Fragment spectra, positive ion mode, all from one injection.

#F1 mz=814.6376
LARGE, >25%: 184.073 [C5H15NO4P+] 814.629 [C46H89NO8P+ (precursor)]
MEDIUM, 5-25%: 673.573 [C43H77O5+] 185.077
phosphatidylcholine; PC 38:2; C46H88NO8P; [M+H]+. Elutes at 6.9 min.

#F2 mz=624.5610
LARGE, >25%: 327.288 [C20H39O3+] 337.272 [C21H37O3+] 325.274 [C20H37O3+] 339.290 [C21H39O3+] 589.518 [C38H69O4+] 83.085 [C6H11+] 233.230 95.085 [C7H11+] 313.273 [C19H37O3+]
MEDIUM, 5-25%: 340.293 590.526 [C38H70O4+•] 149.132 [C11H17+] 71.086 [C5H11+] 519.941
Lipid: DG 35:2 (C38H70O5, [M+NH4]+). Elutes at 6.9 min.

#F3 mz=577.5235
LARGE, >25%: 577.519 [C37H69O4+ (precursor)] 71.086 [C5H11+] 95.085 [C7H11+]
MEDIUM, 5-25%: 121.101 [C9H13+] 85.101 [C6H13+] 97.099 81.070 [C6H9+] 67.053 [C5H7+] 69.070 [C5H9+] 123.119 149.133 [C11H17+] 79.055 [C6H7+] 205.194 [C15H25+] 151.110
The ion is C37H69O4+. Elutes at 7.0 min.

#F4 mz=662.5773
LARGE, >25%: 341.306 [C21H41O3+] 269.227 [C20H29+]
MEDIUM, 5-25%: 243.209 [C18H27+] 287.236 [C20H31O+] 199.149 [C15H19+] 342.309 551.324 175.145 71.086 [C5H11+] 362.273 361.273 [C23H37O3+] 100.120 267.270 145.101 [C11H13+]
[M+NH4]+ of DG 18:0_20:4, C41H72O5 (rule-based lipid annotation). Elutes at 7.0 min.

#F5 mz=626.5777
LARGE, >25%: 591.534 [C38H71O4+] 339.290 [C21H39O3+] 327.289 [C20H39O3+]
MEDIUM, 5-25%: 299.261 [C21H33N+•] 341.306 [C21H41O3+] 313.272 [C19H37O3+] 592.540 353.310 368.318 107.086 [C8H11+]
SMALL, <5%: 251.232 340.292 354.303
The ion is C38H76NO5+. Likely class: Glycerolipids. Elutes at 7.1 min.

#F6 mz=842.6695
LARGE, >25%: 842.664 [C48H93NO8P+ (precursor)] 184.072 [C5H15NO4P+]
MEDIUM, 5-25%: 560.409 [C30H59NO6P+] 143.109
SMALL, <5%: 573.486 [C37H65O4+] 681.654 [C47H85O2+] 702.604 [C44H80NO5+] 783.577 574.555 [C38H72NO2+] 825.719
Fragments are those of a phosphatidylcholine. Mass fits PC 40:2, C48H92NO8P, as [M+H]+. Elutes at 7.1 min.

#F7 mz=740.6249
LARGE, >25%: 395.353 [C25H47O3+] 311.237 [C22H31O+]
MEDIUM, 5-25%: 723.589 [C47H79O5+] 135.116 [C10H15+] 385.275 [C25H37O3+] 705.574 269.227 [C20H29+] 161.131 740.626 [C47H82NO5+ (precursor)] 681.547 [C44H73O5+] 149.131 227.140 574.156 724.592
Likely formula C47H78O5 ([M+NH4]+, ion C47H82NO5+). Likely class: Glycerolipids. Elutes at 7.1 min.

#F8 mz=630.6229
LARGE, >25%: 264.268 [C18H34N+]
MEDIUM, 5-25%: 282.279 [C18H36NO+] 252.264 265.272 82.065 [C5H8N+] 373.206 135.120 88.046
SMALL, <5%: 630.621 [C42H80NO2+ (precursor)] 283.059 81.070
Head-group and chain ions give ceramide: Cer 18:1;O2/24:1, C42H81NO3, [M+H-H2O]+. Elutes at 7.2 min.

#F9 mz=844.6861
LARGE, >25%: 184.074 [C5H15NO4P+] 844.682 [C48H95NO8P+ (precursor)]
MEDIUM, 5-25%: 69.071 664.655 341.019 646.636 279.286 792.616
SMALL, <5%: 646.665 265.270 826.706 60.045 682.670 550.442
Fragments are those of a phosphatidylcholine. Mass fits PC 40:1, C48H94NO8P, as [M+H]+. Only the total of carbons and double bonds is known. Elutes at 7.2 min.

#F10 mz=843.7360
LARGE, >25%: 184.074 [C5H15NO4P+] 843.729 [C49H100N2O6P+ (precursor)]
MEDIUM, 5-25%: 185.076 825.694
SMALL, <5%: 391.286 86.096 577.517
sphingomyelin; SM 44:1;O2; C49H99N2O6P; [M+H]+. Elutes at 7.4 min.

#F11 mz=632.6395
LARGE, >25%: 264.269 [C18H34N+]
MEDIUM, 5-25%: 252.265 282.274 95.083 69.071 [C5H9+] 60.046 632.635 [C42H82NO2+ (precursor)]
Fragments are those of a ceramide. Mass fits Cer 18:1;O2/24:0, C42H83NO3, as [M+H-H2O]+. Elutes at 7.4 min.

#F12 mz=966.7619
LARGE, >25%: 647.502 [C43H67O4+] 621.489 [C41H65O4+] 966.749 [C63H100NO6+ (precursor)] 91.053 [C7H7+] 285.222 [C20H29O+] 159.116 [C12H15+] 385.273 [C25H37O3+] 283.204 [C20H27O+] 133.101 [C10H13+] 69.069 [C5H9+] 171.113 93.069 [C7H9+] 337.272 [C21H37O3+] 631.561 [C41H75O4+]
The ion is C63H100NO6+. Likely class: Glycerolipids. Elutes at 7.5 min.

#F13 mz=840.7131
LARGE, >25%: 840.706 [C53H94NO6+ (precursor)]
MEDIUM, 5-25%: 543.438 [C35H59O4+] 549.489 575.502 [C37H67O4+] 147.117 [C11H15+] 231.175 [C16H23O+] 241.196 [C18H25+] 67.054 [C5H7+] 520.447 285.247 205.195 [C15H25+]
SMALL, <5%: 521.458 [C33H61O4+] 217.155 595.469 [C39H63O4+]
The ion is C53H94NO6+. Elutes at 7.5 min.

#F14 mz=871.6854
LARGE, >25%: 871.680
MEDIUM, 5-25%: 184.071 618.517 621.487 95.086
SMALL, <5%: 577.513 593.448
Not annotated. Elutes at 7.6 min.

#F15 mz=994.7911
LARGE, >25%: 994.783 [C65H104NO6+ (precursor)]
MEDIUM, 5-25%: 163.148 [C12H19+] 632.568 649.516 [C43H69O4+] 183.115 977.759 [C65H101O6+] 647.490 [C42H65NO4+•] 959.797 339.290 [C21H39O3+]
SMALL, <5%: 265.253 [C18H33O+] 227.180 [C17H23+] 695.499 [C47H67O4+]
The ion is C65H104NO6+. Elutes at 7.7 min.

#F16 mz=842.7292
LARGE, >25%: 842.719 [C53H96NO6+ (precursor)] 523.472 [C33H63O4+] 577.516 [C37H69O4+]
MEDIUM, 5-25%: 69.069 [C5H9+] 569.448 267.209 [C20H27+] 524.476 235.203 149.094 171.115 175.112 [C12H15O+] 597.492 339.286 599.499 [C39H67O4+]
Likely formula C53H92O6 ([M+NH4]+, ion C53H96NO6+). Likely class: Glycerolipids. Elutes at 7.7 min.

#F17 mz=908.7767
LARGE, >25%: 908.765 [C58H102NO6+ (precursor)] 563.500 [C36H67O4+] 135.119 155.085 [C12H11+] 410.254 [C22H36NO6+] 81.070 [C6H9+]
MEDIUM, 5-25%: 337.270 891.743 [C58H99O6+] 649.524 [C39H71NO6+•] 227.180 [C17H23+]
SMALL, <5%: 243.213 622.569
The ion is C58H102NO6+. Likely class: Glycerolipids. Elutes at 7.8 min.

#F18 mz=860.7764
LARGE, >25%: 860.773 [C54H102NO6+ (precursor)] 603.529 601.521 [C39H69O4+] 575.506 [C37H67O4+] 573.482 251.237 [C17H31O+] 587.500 [C38H67O4+]
MEDIUM, 5-25%: 313.269 577.519 [C37H69O4+] 561.482 249.223
Level 3: TG 51:3 | C54H98O6 | [M+NH4]+. Elutes at 7.9 min.

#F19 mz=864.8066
LARGE, >25%: 565.518 [C36H69O4+] 591.534 [C38H71O4+] 577.523 566.522 563.503 [C36H67O4+]
MEDIUM, 5-25%: 89.052 579.528 605.549 [C39H73O4+] 358.068 639.369 607.578 578.520 591.593 847.779 [C54H103O6+]
Lipid: TG 51:1 (C54H102O6, [M+NH4]+). Only the total of carbons and double bonds is known. Elutes at 8.1 min.

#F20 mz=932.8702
LARGE, >25%: 932.863 [C59H114NO6+ (precursor)] 577.520 [C37H69O4+] 605.550 [C39H73O4+] 659.594 [C43H79O4+] 633.580 [C41H77O4+]
MEDIUM, 5-25%: 83.086 [C6H11+] 606.553 270.313 [C18H40N+] 578.520 631.567 [C41H75O4+] 550.492 634.577 [C40H76NO4+] 265.250 610.606 [C43H78O+•]
The ion is C59H114NO6+. Elutes at 8.2 min.

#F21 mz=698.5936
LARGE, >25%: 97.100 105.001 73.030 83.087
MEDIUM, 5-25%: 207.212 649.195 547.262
Unassigned. Elutes at 10.6 min.

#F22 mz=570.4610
LARGE, >25%: 371.229 [C16H35O9+] 89.060 [C4H9O2+]
MEDIUM, 5-25%: 177.112 [C8H17O4+] 570.458 [C29H64NO9+ (precursor)] 71.086 [C5H11+] 385.203 113.133 [C8H17+] 247.154 [C12H23O5+] 553.421
SMALL, <5%: 251.187
Likely formula C29H60O9 ([M+NH4]+, ion C29H64NO9+). Elutes at 13.1 min.
Possible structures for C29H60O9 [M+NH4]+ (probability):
0.10 CCCCCCCCCCCC(C)OCCOCCOCCOCCOCCOCCOCCOCCO
0.10 CCCCCCCCCCCCCOCCOCCOCCOCCOCCOCCOCCOCCO
0.03 CC(C)CCCCCCCCCCOCCOCCOCCOCCOCCOCCOCCOCCO
0.77 none of these

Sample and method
Acquired on: 6560 Q-TOF LC/MS
Preparation in this study: Lipid extraction of zebrafish liver; LC-MS/MS on an Agilent 6560 ion mobility Q-TOF, MS2 acquisition of pooled QC samples.
Study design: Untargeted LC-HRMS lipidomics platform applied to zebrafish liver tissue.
Sample: run type: pooled QC
Project: Lipidomics of zebrafish liver tissues
